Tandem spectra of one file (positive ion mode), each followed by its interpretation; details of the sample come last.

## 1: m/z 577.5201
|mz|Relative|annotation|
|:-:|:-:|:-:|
|577.5212|100.00|C37H69O4+ (precursor)|
|265.2547|3.62|C18H33O+|
|239.2396|2.97||
|123.1174|3.29|C9H15+|
|109.1019|10.94|C8H13+|
|97.1021|12.54|C7H13+|
|95.0865|22.51|C7H11+|
|85.1023|11.48|C6H13+|
|83.0865|12.96|C6H11+|
|81.0711|10.82|C6H9+|
|71.0865|13.23|C5H11+|
|69.0711|10.22|C5H9+|
|67.0554|8.25|C5H7+|
|57.0711|14.59|C4H9+|
Annotation?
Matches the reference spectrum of DG 34:1: C37H70O5, ion [M+H-H2O]+. Observed at 70 s.

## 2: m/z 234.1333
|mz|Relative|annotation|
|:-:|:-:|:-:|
|234.1343|66.94|C10H20NO5+ (precursor)|
|216.1242|10.88|C10H18NO4+ loss of H2O|
|198.1131|11.86|C10H16NO3+ loss of 2 H2O|
|144.9933|7.98||
|130.0505|9.72|C5H8NO3+ (*C(=O)NCCCC(=O)O)|
|104.0714|37.48|C4H10NO2+ (*NCCCC(=O)O)|
|87.0451|7.31|C4H7O2+ (*CCCC(=O)O)|
|86.0610|100.00|C4H8NO+|
Best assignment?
[M+H]+ of Hopantenic acid (C10H19NO5); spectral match. CC(C)(CO)C(O)C(=O)NCCCC(=O)O. Belongs to Organic acids and derivatives / Carboxylic acids and derivatives. Observed at 416 s.

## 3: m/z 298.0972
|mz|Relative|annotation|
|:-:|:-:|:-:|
|298.0972|24.57|C11H16N5O3S+ (precursor)|
|163.0435|4.51|C6H11O3S+|
|145.0322|5.77|C6H9O2S+|
|136.0624|100.00|C5H6N5+|
|132.0662|20.02||
|103.0398|5.35||
|89.0606|5.39||
|87.0449|9.47||
Best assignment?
Formula C11H15N5O3S, ion [M+H]+. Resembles 5'-methylthioadenosine (c1nc(N)c2ncn(C3OC(CSC)C(O)C3O)c2n1) but not peak for peak; possibly an isomer. Class: Nucleosides, nucleotides, and analogues / 5-deoxyribonucleosides. Observed at 157 s.

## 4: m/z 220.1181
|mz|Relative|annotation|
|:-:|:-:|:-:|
|220.1190|70.65|C9H18NO5+ (precursor)|
|202.1080|41.11|C9H16NO4+ loss of H2O|
|184.0974|27.27|C9H14NO3+ loss of 2 H2O|
|116.0348|14.28|C4H6NO3+ (*C(=O)NCCC(=O)O)|
|103.0762|7.40|C5H11O2+ (*C(O)C(C)(C)CO)|
|90.0559|100.00|C3H8NO2+|
|72.0454|7.06|C3H6NO+|
Best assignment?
[M+H]+, C9H17NO5, C(=O)(O)CCNC(=O)C(O)C(C)(C)CO, pantothenic acid [level 2]. Observed at 443 s.

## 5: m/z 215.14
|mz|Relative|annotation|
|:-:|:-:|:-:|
|215.1404|70.75|C10H19N2O3+ (precursor)|
|74.0974|11.08|C4H12N+|
|72.0817|37.67|C4H10N+|
|70.0662|100.00|C4H8N+|
What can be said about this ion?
Tentative: H-Pro-Val-OH (C10H18N2O3, [M+H]+), N(C(=O)C1CCCN1)C(C(=O)O)C(C)C, or a close isomer. (Carboxylic acids and derivatives). Observed at 476 s.

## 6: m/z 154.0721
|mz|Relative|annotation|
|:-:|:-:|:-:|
|154.0729|100.00|C5H8N5O+ (precursor)|
|136.0623|24.00|C5H6N5+ loss of H2O|
|126.0780|74.07||
Annotation?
[M+H]+ of C5H7N5O; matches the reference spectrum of Nc1ncnc(N)c1NC=O. (Organoheterocyclic compounds / Diazines). Observed at 359 s.

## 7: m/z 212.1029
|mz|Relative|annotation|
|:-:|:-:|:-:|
|194.0933|19.58|C9H12N3O2+ loss of H2O|
|170.0930|77.40|C7H12N3O2+ loss of C2H2O|
|166.0981|88.87|C8H12N3O+ loss of CH2O2|
|124.0876|100.00|C6H10N3+ loss of C3H4O3|
|109.0769|14.14|C6H9N2+|
|90.0916|8.74||
|88.0762|6.51||
What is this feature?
Tentative: N-Acetyl-3-methylhistidine (C9H13N3O3, [M+H]+), CC(=O)NC(Cc1cncn1C)C(=O)O, or a close isomer. Observed at 451 s.

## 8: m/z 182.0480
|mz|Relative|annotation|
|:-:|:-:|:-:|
|182.0488|46.36|C5H12NO4S+ (precursor)|
|164.0711|4.87||
|136.0764|4.22||
|136.0433|66.31|C4H10NO2S+ loss of CH2O2|
|56.0506|100.00|C3H6N+|
Annotation?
methionine sulfone, C5H11NO4S, [M+H]+, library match (level 2). SMILES CS(=O)(=O)CCC(N)C(=O)O. Observed at 383 s.

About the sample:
Organism: Caulobacter_sp
Mass spectrometer: Q Exactive
Preparation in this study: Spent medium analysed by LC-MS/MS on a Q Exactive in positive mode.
Material: spent medium
Strain: URHA0033
Method: Q Exactive, positive mode, LC-MS/MS
Treatment: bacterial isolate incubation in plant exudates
Title: Avena isolates exudates uptake
Tags: Avena, isolates, exudates, uptake
Repository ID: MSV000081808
